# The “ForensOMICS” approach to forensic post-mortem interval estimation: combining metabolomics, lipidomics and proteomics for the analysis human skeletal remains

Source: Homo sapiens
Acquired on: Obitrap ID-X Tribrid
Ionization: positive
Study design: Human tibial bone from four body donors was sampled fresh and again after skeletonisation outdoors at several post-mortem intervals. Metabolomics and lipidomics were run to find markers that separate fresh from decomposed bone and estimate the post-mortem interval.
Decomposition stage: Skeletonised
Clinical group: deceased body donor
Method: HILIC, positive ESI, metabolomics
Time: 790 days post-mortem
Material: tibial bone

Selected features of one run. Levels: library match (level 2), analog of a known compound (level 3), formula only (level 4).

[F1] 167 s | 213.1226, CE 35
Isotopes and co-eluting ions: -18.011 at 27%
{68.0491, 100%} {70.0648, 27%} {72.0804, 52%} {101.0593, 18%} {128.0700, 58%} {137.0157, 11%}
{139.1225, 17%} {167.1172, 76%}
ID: C10H17N2O3+; most likely C10H16N2O3 as [M+H]+. No structure assigned. Likely class: Carboxylic acids and derivatives. Confidence 0.76.
Peak formulas, by exact mass: 167.1172 C9H15N2O+ loss of CH2O2 | 139.1225 C8H15N2+ loss of C2H2O3 | 128.0700 C6H10NO2+ loss of C4H7NO | 101.0593 C5H9O2+ | 72.0804 C4H10N+ | 70.0648 C4H8N+ | 68.0491 C4H6N+

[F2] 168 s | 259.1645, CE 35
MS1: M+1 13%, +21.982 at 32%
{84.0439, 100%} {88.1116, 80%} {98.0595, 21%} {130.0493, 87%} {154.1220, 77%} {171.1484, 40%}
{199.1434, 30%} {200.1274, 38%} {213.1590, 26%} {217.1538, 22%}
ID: C12H23N2O4+; most likely C12H22N2O4 as [M+H]+. No structure assigned. Likely class: Carboxylic acids and derivatives. Confidence 0.99.
Ranked candidates for C12H22N2O4 [M+H]+: CCCCCNC(=O)CCC(NC(C)=O)C(=O)O (in silico), p=0.09 | CC(=O)NC(CCC(=O)NCCC(C)C)C(=O)O (in silico), p=0.04 | other, p=0.87
Peak formulas, by exact mass: 217.1538 C10H21N2O3+ loss of C2H2O | 213.1590 C11H21N2O2+ loss of CH2O2 | 200.1274 C10H18NO3+ loss of C2H5NO | 199.1434 C10H19N2O2+ loss of C2H4O2 | 171.1484 C9H19N2O+ loss of C3H4O3 | 154.1220 C9H16NO+ | 130.0493 C5H8NO3+ | 98.0595 C5H8NO+ | 88.1116 C5H14N+ | 84.0439 C4H6NO+

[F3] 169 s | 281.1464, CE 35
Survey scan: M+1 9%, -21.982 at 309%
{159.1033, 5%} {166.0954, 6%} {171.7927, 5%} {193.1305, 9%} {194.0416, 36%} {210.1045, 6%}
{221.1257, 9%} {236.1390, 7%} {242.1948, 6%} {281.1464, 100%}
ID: C12H22N2NaO4+; most likely C12H22N2O4 as [M+Na]+. No structure assigned. Likely class: Carboxylic acids and derivatives. Confidence 0.96.
Peak formulas, by exact mass: 281.1464 C12H22N2NaO4+ (precursor) | 221.1257 C10H18N2NaO2+ loss of C2H4O2 | 194.0416 C7H9NNaO4+ loss of C5H13N | 193.1305 C9H18N2NaO+ loss of C3H4O3 | 159.1033 C11H13N+•

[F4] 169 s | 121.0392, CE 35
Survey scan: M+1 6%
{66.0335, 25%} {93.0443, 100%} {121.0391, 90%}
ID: Ion formula C6H5N2O+; adduct and structure open. Confidence 1.00.
Ranked candidates for C6H6N2O2 [M+H-H2O]+: Urocanic acid, O=C(O)C=Cc1cnc[nH]1, p=0.30 | other, p=0.70
Peak formulas, by exact mass: 121.0391 C6H5N2O+ (precursor) | 93.0443 C5H5N2+ loss of CO | 66.0335 C4H4N+ loss of C2HNO

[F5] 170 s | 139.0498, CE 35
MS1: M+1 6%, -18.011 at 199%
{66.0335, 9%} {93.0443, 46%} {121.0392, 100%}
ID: C6H7N2O2+; most likely C6H6N2O2 as [M+H]+. No structure assigned. Confidence 1.00.
Ranked candidates for C6H6N2O2 [M+H]+: Urocanic acid, O=C(O)C=Cc1cnc[nH]1, p=0.24 | 2-aminonicotinic acid, Nc1ncccc1C(=O)O, p=0.09 | other, p=0.67
Peak formulas, by exact mass: 121.0392 C6H5N2O+ loss of H2O | 93.0443 C5H5N2+ loss of CH2O2 | 66.0335 C4H4N+ loss of C2H3NO2

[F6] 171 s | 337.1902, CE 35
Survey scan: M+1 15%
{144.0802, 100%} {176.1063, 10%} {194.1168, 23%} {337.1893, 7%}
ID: Ion formula C21H25N2O2+; adduct and structure open. Confidence 0.97.
Peak formulas, by exact mass: 337.1893 C21H25N2O2+ (precursor) | 194.1168 C11H16NO2+ | 176.1063 C11H14NO+ | 144.0802 C10H10N+

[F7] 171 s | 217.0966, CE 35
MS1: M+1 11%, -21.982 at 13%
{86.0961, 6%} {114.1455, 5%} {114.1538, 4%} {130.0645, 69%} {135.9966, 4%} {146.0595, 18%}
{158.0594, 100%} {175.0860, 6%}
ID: Ion formula C12H13N2O2+; adduct and structure open. Confidence 1.00.
Ranked candidates: N-[2-(2-oxoindol-3-yl)ethyl]acetamide, CC(=O)NCCC1=c2ccccc2=NC1=O as [M+H]+, p=0.09 | N-acetyl-2-(1H-indol-3-yl)acetamide, CC(=O)NC(=O)Cc1c[nH]c2ccccc12 as [M+H]+, p=0.06 | CC(=O)N(C=O)Cc1c[nH]c2ccccc12 as [M+H]+ (in silico), p=0.06 | N-(1H-indol-3-ylmethyl)-2-oxopropanamide, CC(=O)C(=O)NCc1c[nH]c2ccccc12 as [M+H]+, p=0.05 | Bacilsubteramide A, CC(=O)NCCC1(O)C(=O)Nc2ccccc21 as [M+H-H2O]+, p=0.04 | other, p=0.70
Peak formulas, by exact mass: 175.0860 C10H11N2O+ loss of C2H2O | 158.0594 C10H8NO+ loss of C2H5NO | 146.0595 C9H8NO+ loss of C3H5NO | 130.0645 C9H8N+ loss of C3H5NO2

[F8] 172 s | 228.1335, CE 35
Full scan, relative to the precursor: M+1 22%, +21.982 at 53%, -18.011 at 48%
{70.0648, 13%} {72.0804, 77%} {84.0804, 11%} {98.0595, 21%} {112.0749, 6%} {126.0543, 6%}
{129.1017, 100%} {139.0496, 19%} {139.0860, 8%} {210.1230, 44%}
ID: C10H18N3O3+; most likely C10H17N3O3 as [M+H]+. No structure assigned. Likely class: Carboxylic acids and derivatives. Confidence 0.89.
Peak formulas, by exact mass: 210.1230 C10H16N3O2+ loss of H2O | 139.0860 C7H11N2O+ loss of C3H7NO2 | 139.0496 C6H7N2O2+ loss of C4H11NO | 129.1017 C6H13N2O+ loss of C4H5NO2 | 126.0543 C6H8NO2+ | 112.0749 C6H10NO+ | 98.0595 C5H8NO+ | 84.0804 C5H10N+ | 72.0804 C4H10N+ | 70.0648 C4H8N+

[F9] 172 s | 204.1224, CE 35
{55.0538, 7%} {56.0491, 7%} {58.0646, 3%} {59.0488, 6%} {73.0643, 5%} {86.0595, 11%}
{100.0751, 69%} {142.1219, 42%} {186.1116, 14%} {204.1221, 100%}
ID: Ion formula C9H18NO4+; adduct and structure open. Confidence 1.00.
Peak formulas, by exact mass: 204.1221 C9H18NO4+ (precursor) | 186.1116 C9H16NO3+ loss of H2O | 142.1219 C8H16NO+ loss of CH2O3 | 100.0751 C5H10NO+ | 86.0595 C4H8NO+ | 73.0643 C4H9O+ | 59.0488 C3H7O+ | 58.0646 C3H8N+ | 56.0491 C3H6N+ | 55.0538 C4H7+

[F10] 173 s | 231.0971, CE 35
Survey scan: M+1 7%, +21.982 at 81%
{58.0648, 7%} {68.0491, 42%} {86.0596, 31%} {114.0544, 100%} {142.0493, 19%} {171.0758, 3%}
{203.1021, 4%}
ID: Ion formula C9H15N2O5+; adduct and structure open. Likely class: Carboxylic acids and derivatives. Confidence 1.00.
Peak formulas, by exact mass: 142.0493 C6H8NO3+ loss of C3H7NO2 | 114.0544 C5H8NO2+ | 86.0596 C4H8NO+ | 68.0491 C4H6N+ | 58.0648 C3H8N+

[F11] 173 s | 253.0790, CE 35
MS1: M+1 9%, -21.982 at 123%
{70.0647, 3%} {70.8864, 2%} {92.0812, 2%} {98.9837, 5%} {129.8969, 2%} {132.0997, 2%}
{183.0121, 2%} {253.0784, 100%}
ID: C9H14N2NaO5+; most likely C9H14N2O5 as [M+Na]+. No structure assigned. Likely class: Carboxylic acids and derivatives. Another ion of the same compound would help confirm this. Confidence 0.91.
Peak formulas, by exact mass: 253.0784 C9H14N2NaO5+ (precursor) | 70.0647 C4H8N+

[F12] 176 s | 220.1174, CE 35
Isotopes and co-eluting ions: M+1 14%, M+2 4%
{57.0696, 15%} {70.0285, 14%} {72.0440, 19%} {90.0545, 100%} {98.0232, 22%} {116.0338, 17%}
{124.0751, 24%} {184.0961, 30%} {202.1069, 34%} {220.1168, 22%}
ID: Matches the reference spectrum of pantothenic acid. Formula C9H17NO5, ion [M+H]+, structure CC(C)(CO)C(O)C(=O)NCCC(=O)O.
Peak formulas, by exact mass: 220.1168 C9H18NO5+ (precursor) | 202.1069 C9H16NO4+ loss of H2O | 184.0961 C9H14NO3+ loss of 2 H2O | 124.0751 C7H10NO+ loss of C2H8O4 | 116.0338 C4H6NO3+ | 98.0232 C4H4NO2+ | 90.0545 C3H8NO2+ | 72.0440 C3H6NO+ | 70.0285 C3H4NO+ | 57.0696 C4H9+

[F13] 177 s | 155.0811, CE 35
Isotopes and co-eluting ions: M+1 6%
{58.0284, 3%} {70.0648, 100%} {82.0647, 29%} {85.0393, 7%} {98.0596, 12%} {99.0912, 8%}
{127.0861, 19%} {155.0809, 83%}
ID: Ion formula C7H11N2O2+; adduct and structure open. Likely class: Carboxylic acids and derivatives. Confidence 1.00.
Peak formulas, by exact mass: 155.0809 C7H11N2O2+ (precursor) | 127.0861 C6H11N2O+ loss of CO | 99.0912 C5H11N2+ loss of C2O2 | 98.0596 C5H8NO+ loss of C2H3NO | 85.0393 C3H5N2O+ loss of C4H6O | 82.0647 C5H8N+ loss of C2H3NO2 | 70.0648 C4H8N+ loss of C3H3NO2

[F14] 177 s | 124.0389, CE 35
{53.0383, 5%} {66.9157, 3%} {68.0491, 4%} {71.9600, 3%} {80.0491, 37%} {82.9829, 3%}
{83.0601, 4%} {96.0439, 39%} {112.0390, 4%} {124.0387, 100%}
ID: Ion formula C6H6NO2+; adduct and structure open. Likely class: Pyridines and derivatives. Confidence 1.00.
Peak formulas, by exact mass: 124.0387 C6H6NO2+ (precursor) | 96.0439 C5H6NO+ loss of CO | 80.0491 C5H6N+ loss of CO2 | 68.0491 C4H6N+ loss of C2O2 | 53.0383 C4H5+ loss of C2HNO2

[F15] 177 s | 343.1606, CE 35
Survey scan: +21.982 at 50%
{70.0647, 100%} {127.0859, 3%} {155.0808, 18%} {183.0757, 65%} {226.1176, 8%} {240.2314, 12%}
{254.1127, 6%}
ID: Ion formula C14H23N4O6+; adduct and structure open. Confidence 0.92.
Peak formulas, by exact mass: 254.1127 C11H16N3O4+ loss of C3H7NO2 | 226.1176 C10H16N3O3+ | 183.0757 C8H11N2O3+ | 155.0808 C7H11N2O2+ | 70.0647 C4H8N+

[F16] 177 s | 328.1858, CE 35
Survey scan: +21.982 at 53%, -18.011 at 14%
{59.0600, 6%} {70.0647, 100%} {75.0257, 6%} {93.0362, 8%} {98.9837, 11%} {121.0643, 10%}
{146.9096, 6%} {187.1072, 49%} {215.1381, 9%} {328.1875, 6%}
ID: C15H26N3O5+; most likely C15H25N3O5 as [M+H]+. No structure assigned. Confidence 0.93.
Peak formulas, by exact mass: 328.1875 C15H26N3O5+ (precursor) | 215.1381 C10H19N2O3+ | 187.1072 C8H15N2O3+ | 121.0643 C8H9O+ | 70.0647 C4H8N+ | 59.0600 C2H7N2+

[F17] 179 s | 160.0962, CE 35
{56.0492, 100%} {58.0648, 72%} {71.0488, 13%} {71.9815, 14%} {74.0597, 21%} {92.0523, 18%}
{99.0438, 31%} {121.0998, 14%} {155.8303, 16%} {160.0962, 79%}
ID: C7H14NO3+; most likely C7H13NO3 as [M+H]+. No structure assigned. Confidence 0.95.
Peak formulas, by exact mass: 160.0962 C7H14NO3+ (precursor) | 99.0438 C5H7O2+ loss of C2H7NO | 74.0597 C3H8NO+ loss of C4H6O2 | 71.0488 C4H7O+ loss of C3H7NO2 | 58.0648 C3H8N+ | 56.0492 C3H6N+

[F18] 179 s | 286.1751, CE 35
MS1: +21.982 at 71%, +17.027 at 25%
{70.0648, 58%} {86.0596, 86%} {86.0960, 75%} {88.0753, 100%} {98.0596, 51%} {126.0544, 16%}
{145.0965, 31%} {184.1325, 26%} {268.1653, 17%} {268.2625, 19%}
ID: C13H24N3O4+; most likely C13H23N3O4 as [M+H]+. No structure assigned. Confidence 0.76.
Peak formulas, by exact mass: 268.1653 C13H22N3O3+ loss of H2O | 184.1325 C10H18NO2+ | 145.0965 C6H13N2O2+ | 126.0544 C6H8NO2+ | 98.0596 C5H8NO+ | 88.0753 C4H10NO+ | 86.0960 C5H12N+ | 86.0596 C4H8NO+ | 70.0648 C4H8N+

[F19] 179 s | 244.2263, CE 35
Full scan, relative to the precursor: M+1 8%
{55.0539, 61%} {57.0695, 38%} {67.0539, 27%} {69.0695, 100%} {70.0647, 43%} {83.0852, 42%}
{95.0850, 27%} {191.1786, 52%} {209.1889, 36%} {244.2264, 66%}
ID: Ion formula C14H30NO2+; adduct and structure open. Confidence 1.00.
Peak formulas, by exact mass: 244.2264 C14H30NO2+ (precursor) | 209.1889 C14H25O+ loss of H2O + NH3 | 191.1786 C14H23+ loss of 2 H2O + NH3 | 95.0850 C7H11+ | 83.0852 C6H11+ | 70.0647 C4H8N+ | 69.0695 C5H9+ | 67.0539 C5H7+ | 57.0695 C4H9+ | 55.0539 C4H7+

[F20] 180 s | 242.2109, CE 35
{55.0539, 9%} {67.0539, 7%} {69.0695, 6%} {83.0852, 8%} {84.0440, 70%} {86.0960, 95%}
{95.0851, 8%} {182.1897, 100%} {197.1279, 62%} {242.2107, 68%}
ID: Ion formula C14H28NO2+; adduct and structure open. Confidence 0.95.
Peak formulas, by exact mass: 242.2107 C14H28NO2+ (precursor) | 182.1897 C12H24N+ loss of C2H4O2 | 95.0851 C7H11+ | 86.0960 C5H12N+ | 84.0440 C4H6NO+ | 83.0852 C6H11+ | 69.0695 C5H9+ | 67.0539 C5H7+ | 55.0539 C4H7+

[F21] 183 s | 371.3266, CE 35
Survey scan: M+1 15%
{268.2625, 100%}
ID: Ion formula C21H43N2O3+; adduct and structure open. Confidence 1.00.
Peak formulas, by exact mass: 268.2625 C17H34NO+

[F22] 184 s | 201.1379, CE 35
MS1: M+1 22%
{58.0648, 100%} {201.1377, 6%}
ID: Ion formula C13H17N2+; adduct and structure open. Confidence 0.99.
Ranked candidates for C13H17N2 [M]+: 2,2-dimethyl-1,3,4,5-tetrahydropyrido[4,3-b]indol-2-ium, C[N+]1(C)CCc2[nH]c3ccccc3c2C1, p=0.13 | other, p=0.87
Peak formulas, by exact mass: 201.1377 C13H17N2+ (precursor) | 58.0648 C3H8N+

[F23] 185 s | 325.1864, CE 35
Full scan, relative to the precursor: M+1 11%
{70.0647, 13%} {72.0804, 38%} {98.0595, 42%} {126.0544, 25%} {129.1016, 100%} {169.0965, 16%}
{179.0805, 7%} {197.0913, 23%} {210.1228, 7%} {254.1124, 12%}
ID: C15H25N4O4+; most likely C15H24N4O4 as [M+H]+. No structure assigned. Likely class: Carboxylic acids and derivatives. Confidence 0.94.
Ranked candidates for C15H24N4O4 [M+H]+: CC(NC(=O)C1CCCN1C=O)C(=O)NCC(=O)N1CCCC1 (in silico), p=0.16 | other, p=0.84
Peak formulas, by exact mass: 254.1124 C11H16N3O4+ loss of C4H9N | 210.1228 C10H16N3O2+ | 197.0913 C9H13N2O3+ | 179.0805 C9H11N2O2+ | 169.0965 C8H13N2O2+ | 129.1016 C6H13N2O+ | 126.0544 C6H8NO2+ | 98.0595 C5H8NO+ | 72.0804 C4H10N+ | 70.0647 C4H8N+

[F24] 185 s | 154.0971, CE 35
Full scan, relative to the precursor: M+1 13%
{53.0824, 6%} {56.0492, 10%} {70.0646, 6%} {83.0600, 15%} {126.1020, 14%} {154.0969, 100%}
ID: Ion formula C7H12N3O+; adduct and structure open. Confidence 0.99.
Peak formulas, by exact mass: 154.0969 C7H12N3O+ (precursor) | 126.1020 C6H12N3+ loss of CO | 83.0600 C4H7N2+ loss of C3H5NO | 70.0646 C4H8N+ loss of C3H4N2O | 56.0492 C3H6N+ loss of C4H6N2O

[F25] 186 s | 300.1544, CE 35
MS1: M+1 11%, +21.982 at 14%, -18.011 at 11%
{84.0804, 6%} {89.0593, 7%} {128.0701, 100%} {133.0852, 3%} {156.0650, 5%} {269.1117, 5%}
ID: C13H22N3O5+; most likely C13H21N3O5 as [M+H]+. No structure assigned. Confidence 1.00.
Peak formulas, by exact mass: 269.1117 C12H17N2O5+ loss of CH5N | 156.0650 C7H10NO3+ | 128.0701 C6H10NO2+ | 89.0593 C4H9O2+ | 84.0804 C5H10N+

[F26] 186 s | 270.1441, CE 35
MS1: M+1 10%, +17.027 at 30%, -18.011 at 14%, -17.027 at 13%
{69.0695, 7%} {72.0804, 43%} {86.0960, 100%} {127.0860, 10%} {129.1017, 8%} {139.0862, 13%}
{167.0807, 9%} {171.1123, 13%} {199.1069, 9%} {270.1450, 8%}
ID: Best ion formula, uncertain: C12H20N3O4+. Confidence 0.84.
Peak formulas, by exact mass: 270.1450 C12H20N3O4+ (precursor) | 199.1069 C9H15N2O3+ loss of C3H5NO | 171.1123 C8H15N2O2+ loss of C4H5NO2 | 167.0807 C8H11N2O2+ | 139.0862 C7H11N2O+ | 129.1017 C6H13N2O+ | 127.0860 C6H11N2O+ | 86.0960 C5H12N+ | 72.0804 C4H10N+ | 69.0695 C5H9+

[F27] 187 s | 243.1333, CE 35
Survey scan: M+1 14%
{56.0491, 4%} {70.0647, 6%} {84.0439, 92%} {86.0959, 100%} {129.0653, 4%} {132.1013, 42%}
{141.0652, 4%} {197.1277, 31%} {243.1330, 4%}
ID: Level 3: related to the [M+H]+ ion of Pyroglutamylvaline, CC(C)C(NC(=O)C1CCC(=O)N1)C(=O)O, with +CH2 (+14.0157 Da). Ion C11H19N2O4+, neutral C11H18N2O4. Likely change: one more CH2 (methylated form or homolog). The scaffold is a hypothesis.
Peak formulas, by exact mass: 243.1330 C11H19N2O4+ (precursor) | 197.1277 C10H17N2O2+ loss of CH2O2 | 132.1013 C6H14NO2+ | 129.0653 C5H9N2O2+ | 86.0959 C5H12N+ | 84.0439 C4H6NO+ | 70.0647 C4H8N+ | 56.0491 C3H6N+

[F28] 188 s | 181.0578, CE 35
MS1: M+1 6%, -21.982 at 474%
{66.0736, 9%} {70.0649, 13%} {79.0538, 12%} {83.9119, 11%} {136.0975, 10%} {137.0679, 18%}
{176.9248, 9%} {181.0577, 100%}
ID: Ion formula C6H10N2NaO3+; adduct and structure open. Another ion of the same compound would help confirm this. Confidence 0.97.
Peak formulas, by exact mass: 181.0577 C6H10N2NaO3+ (precursor) | 137.0679 C5H10N2NaO+ loss of CO2 | 79.0538 C6H7+ | 70.0649 C4H8N+

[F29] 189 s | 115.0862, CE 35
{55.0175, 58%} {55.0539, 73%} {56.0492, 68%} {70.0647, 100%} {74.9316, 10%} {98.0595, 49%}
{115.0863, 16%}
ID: C5H11N2O+; most likely C5H10N2O as [M+H]+. No structure assigned. Confidence 0.96.
Ranked candidates for C5H10N2O [M+H]+: 6-aminopiperidin-2-one, NC1CCCC(=O)N1, p=0.06 | 5-(aminomethyl)pyrrolidin-2-one, NCC1CCC(=O)N1, p=0.04 | 5-aminopiperidin-2-one, NC1CCC(=O)NC1, p=0.04 | other, p=0.86
Peak formulas, by exact mass: 115.0863 C5H11N2O+ (precursor) | 98.0595 C5H8NO+ loss of NH3 | 70.0647 C4H8N+ loss of CH3NO | 56.0492 C3H6N+ loss of C2H5NO | 55.0539 C4H7+ loss of CH4N2O | 55.0175 C3H3O+ loss of C2H8N2

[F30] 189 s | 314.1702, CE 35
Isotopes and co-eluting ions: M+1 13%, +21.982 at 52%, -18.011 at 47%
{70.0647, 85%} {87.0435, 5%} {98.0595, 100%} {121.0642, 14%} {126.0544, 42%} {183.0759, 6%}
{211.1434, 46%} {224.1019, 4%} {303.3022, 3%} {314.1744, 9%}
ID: C14H24N3O5+; most likely C14H23N3O5 as [M+H]+. No structure assigned. Confidence 0.98.
Ranked candidates for C14H23N3O5 [M+H]+: CC(C)CC(NC(=O)C1CCCN1C=O)C(=O)NCC(=O)O (in silico), p=0.08 | CCC(C)C(NC(=O)C1CCCN1C=O)C(=O)NCC(=O)O (in silico), p=0.08 | other, p=0.84
Peak formulas, by exact mass: 211.1434 C11H19N2O2+ | 183.0759 C8H11N2O3+ | 126.0544 C6H8NO2+ | 121.0642 C8H9O+ | 98.0595 C5H8NO+ | 87.0435 C4H7O2+ | 70.0647 C4H8N+
